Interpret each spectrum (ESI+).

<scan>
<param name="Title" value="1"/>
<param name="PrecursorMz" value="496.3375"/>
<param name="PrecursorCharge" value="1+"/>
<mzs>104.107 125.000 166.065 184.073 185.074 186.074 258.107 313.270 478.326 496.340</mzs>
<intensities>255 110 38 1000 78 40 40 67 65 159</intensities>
<ion>"C5H14NO+" "C2H6O4P+" "" "C5H15NO4P+" "" "C8H12NO4+" "" "C19H37O3+" "C24H49NO6P+ loss of H2O" "C24H51NO7P+ precursor"</ion>
</scan>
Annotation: Lipid: LPC 16:0 (C24H50NO7P, [M+H]+). Elutes at 547 s.

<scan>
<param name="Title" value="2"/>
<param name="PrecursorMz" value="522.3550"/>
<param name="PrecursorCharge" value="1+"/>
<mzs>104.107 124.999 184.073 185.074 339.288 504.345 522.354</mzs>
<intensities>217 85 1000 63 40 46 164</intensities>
<ion>"C5H14NO+" "C2H6O4P+" "C5H15NO4P+" "" "" "C26H51NO6P+ loss of H2O" "C26H53NO7P+ precursor"</ion>
</scan>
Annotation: Level 3: LPC 18:1 | C26H52NO7P | [M+H]+. Elutes at 563 s.

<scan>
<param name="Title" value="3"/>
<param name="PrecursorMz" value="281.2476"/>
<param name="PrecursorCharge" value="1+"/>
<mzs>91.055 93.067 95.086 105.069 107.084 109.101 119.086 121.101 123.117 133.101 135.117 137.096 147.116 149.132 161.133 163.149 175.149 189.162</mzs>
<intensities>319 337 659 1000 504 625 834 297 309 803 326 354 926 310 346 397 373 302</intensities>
<ion>"C7H7+" "" "C7H11+" "C8H9+" "C8H11+" "C8H13+" "C9H11+" "C9H13+" "C9H15+" "C10H13+" "C10H15+" "C9H13O+" "C11H15+" "C11H17+" "" "" "" ""</ion>
</scan>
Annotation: Composition C18H33O2+; not identified further. (p = 1.00). Elutes at 578 s.

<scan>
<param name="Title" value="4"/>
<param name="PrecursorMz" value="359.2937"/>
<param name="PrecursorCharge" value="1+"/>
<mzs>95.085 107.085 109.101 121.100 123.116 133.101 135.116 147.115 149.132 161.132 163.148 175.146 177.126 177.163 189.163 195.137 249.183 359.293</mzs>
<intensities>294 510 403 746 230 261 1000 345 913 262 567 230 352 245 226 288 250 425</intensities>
<ion>"C7H11+" "C8H11+" "C8H13+" "C9H13+" "C9H15+" "C10H13+" "C10H15+" "C11H15+" "C11H17+" "C12H17+" "C12H19+" "C13H19+" "C12H17O+" "C13H21+" "C14H21+" "C12H19O2+" "C16H25O2+" "C24H39O2+ precursor"</ion>
</scan>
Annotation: Putatively Lithocholic acid (C24H40O3, [M+H-H2O]+): CC(CCC(=O)O)C1CCC2C3CCC4CC(O)CCC4(C)C3CCC12C. Elutes at 583 s.

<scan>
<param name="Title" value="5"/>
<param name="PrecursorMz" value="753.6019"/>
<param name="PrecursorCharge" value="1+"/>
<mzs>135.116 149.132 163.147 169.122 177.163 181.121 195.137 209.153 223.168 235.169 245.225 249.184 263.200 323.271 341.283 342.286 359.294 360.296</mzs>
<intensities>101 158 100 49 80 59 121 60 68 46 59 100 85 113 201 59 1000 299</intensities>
<ion>"C10H15+" "C11H17+" "C12H19+" "C10H17O2+" "C13H21+" "C11H17O2+" "C12H19O2+" "C13H21O2+" "C14H23O2+" "C15H23O2+" "C18H29+" "C16H25O2+" "C17H27O2+" "C24H35+" "C24H37O+" "" "C24H39O2+" ""</ion>
</scan>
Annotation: Composition C48H81O6+; not identified further. (p = 1.00). Elutes at 592 s.

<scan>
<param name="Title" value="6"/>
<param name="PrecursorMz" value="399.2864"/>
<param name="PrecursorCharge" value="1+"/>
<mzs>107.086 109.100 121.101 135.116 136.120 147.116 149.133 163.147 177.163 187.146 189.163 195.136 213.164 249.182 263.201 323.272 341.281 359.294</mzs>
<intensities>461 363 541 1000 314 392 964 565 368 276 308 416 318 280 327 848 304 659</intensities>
<ion>"C8H11+" "C8H13+" "C9H13+" "C10H15+" "" "C11H15+" "C11H17+" "C12H19+" "C13H21+" "" "C14H21+" "" "C16H21+" "" "C17H27O2+" "" "" "C24H39O2+ loss of HNaO"</ion>
</scan>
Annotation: Level 2: Lithocholic acid | C24H40O3 | [M+Na]+ | CC(CCC(=O)O)C1CCC2C3CCC4CC(O)CCC4(C)C3CCC12C No standard was run, so an isomer is possible. Elutes at 598 s.

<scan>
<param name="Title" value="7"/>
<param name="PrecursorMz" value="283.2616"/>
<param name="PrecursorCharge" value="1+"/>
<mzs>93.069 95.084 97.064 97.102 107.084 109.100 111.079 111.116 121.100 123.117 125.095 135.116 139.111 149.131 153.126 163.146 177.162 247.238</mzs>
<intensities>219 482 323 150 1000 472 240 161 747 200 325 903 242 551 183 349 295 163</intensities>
<ion>"C7H9+" "C7H11+" "C6H9O+" "C7H13+" "C8H11+" "C8H13+" "C7H11O+" "C8H15+" "C9H13+" "C9H15+" "C8H13O+" "C10H15+" "C9H15O+" "C11H17+" "C10H17O+" "" "" ""</ion>
</scan>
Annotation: Best ion formula, uncertain: C18H35O2+. This ion alone may not settle the call. (p = 0.78). Elutes at 616 s.

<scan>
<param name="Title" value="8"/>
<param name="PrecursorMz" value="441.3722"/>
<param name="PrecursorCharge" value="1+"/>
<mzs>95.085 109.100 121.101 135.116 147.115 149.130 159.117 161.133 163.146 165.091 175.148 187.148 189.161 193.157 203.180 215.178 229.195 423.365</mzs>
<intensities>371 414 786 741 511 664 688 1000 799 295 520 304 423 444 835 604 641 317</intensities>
<ion>"C7H11+" "C8H13+" "C9H13+" "C10H15+" "C11H15+" "" "C12H15+" "C12H17+" "C12H19+" "" "C13H19+" "C14H19+" "" "" "C15H23+" "C16H23+" "C17H25+" ""</ion>
</scan>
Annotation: C30H48O2, seen as [M+H]+. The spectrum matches Soyaspongenol C, CC1(C)C=CC2(C)CCC3(C)C(=CCC4C5(C)CCC(O)C(C)(CO)C5CCC43C)C2C1 (MSI level 2). Elutes at 627 s.

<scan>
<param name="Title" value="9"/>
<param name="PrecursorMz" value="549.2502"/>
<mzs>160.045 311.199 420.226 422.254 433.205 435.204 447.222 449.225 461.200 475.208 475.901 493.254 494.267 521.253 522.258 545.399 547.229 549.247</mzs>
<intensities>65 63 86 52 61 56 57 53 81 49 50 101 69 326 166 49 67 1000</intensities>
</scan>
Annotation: Unknown. Elutes at 685 s.

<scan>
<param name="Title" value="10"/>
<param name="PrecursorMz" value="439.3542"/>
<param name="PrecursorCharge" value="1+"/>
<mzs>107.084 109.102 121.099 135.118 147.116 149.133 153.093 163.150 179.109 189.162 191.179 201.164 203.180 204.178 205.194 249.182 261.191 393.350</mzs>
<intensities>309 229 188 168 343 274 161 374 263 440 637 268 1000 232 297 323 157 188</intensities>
<ion>"C8H11+" "C8H13+" "" "" "C11H15+" "C11H17+" "" "" "" "C14H21+" "C14H23+" "C15H21+" "C15H23+" "" "C15H25+" "C16H25O2+" "" "C29H45+ loss of CH2O2"</ion>
</scan>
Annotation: Composition C30H47O2+; not identified further. (p = 0.95). Elutes at 686 s.

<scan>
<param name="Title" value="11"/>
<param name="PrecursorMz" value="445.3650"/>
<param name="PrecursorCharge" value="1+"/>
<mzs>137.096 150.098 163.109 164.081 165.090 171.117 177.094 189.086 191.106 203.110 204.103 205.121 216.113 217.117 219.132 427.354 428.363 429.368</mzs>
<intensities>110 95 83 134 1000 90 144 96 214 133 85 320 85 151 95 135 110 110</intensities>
<ion>"C9H13O+" "" "" "" "C10H13O2+" "C13H15+" "" "" "C12H15O2+" "" "" "C13H17O2+" "" "" "" "C29H47O2+ loss of H2O" "" ""</ion>
</scan>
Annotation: Composition C29H49O3+; not identified further. Class: Prenol lipids. (p = 0.92). Elutes at 784 s.

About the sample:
Organisms in the study include: Homo sapiens, Rattus norvegicus
Instrument: maXis
Preparation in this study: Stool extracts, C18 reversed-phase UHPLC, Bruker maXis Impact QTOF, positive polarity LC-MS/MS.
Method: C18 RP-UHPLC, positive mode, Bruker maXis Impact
Material: stool
Title: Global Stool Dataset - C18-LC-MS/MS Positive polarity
